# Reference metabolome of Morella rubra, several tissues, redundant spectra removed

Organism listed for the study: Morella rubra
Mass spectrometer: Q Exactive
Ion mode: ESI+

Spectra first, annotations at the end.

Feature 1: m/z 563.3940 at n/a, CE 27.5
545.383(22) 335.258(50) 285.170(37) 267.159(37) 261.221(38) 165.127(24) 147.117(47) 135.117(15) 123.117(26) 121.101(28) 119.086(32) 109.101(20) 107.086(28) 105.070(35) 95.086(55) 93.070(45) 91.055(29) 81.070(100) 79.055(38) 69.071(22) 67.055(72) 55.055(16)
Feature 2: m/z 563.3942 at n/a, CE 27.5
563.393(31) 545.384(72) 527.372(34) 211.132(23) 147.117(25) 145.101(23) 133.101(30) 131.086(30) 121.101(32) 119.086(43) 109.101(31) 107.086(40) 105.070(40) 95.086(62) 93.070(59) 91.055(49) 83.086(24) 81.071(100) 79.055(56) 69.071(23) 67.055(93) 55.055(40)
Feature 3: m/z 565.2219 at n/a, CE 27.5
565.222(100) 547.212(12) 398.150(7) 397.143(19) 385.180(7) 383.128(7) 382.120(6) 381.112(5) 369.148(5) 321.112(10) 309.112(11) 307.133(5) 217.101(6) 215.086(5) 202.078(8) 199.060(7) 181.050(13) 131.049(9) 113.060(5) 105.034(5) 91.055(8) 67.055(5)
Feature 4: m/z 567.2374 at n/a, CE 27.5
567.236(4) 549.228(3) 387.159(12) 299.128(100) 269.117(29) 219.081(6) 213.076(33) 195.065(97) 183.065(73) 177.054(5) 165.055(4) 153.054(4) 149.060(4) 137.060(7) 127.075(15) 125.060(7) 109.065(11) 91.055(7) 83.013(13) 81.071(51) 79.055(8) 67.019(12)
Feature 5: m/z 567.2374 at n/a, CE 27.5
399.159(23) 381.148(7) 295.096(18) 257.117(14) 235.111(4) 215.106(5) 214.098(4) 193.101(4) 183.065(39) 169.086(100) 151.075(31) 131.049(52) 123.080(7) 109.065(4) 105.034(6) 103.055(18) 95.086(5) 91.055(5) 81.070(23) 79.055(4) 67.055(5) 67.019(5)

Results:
1 (563.3940): The ion is C33H55O7+.
2 (563.3942): Fragments: 545.384 C33H53O6+, 95.086 C7H11+, 81.071 C6H9+, 67.055 C5H7+. The ion is C33H55O7+. Estimated probability 0.96.
3 (565.2219): Level 4: C35H33O7+.
4 (567.2374): C35H35O7+ fits the precursor and fragments; [M+H]+ of C35H34O7. Structure not assigned.
5 (567.2374): Best ion formula, uncertain: C35H35O7+. Estimated probability 0.53.
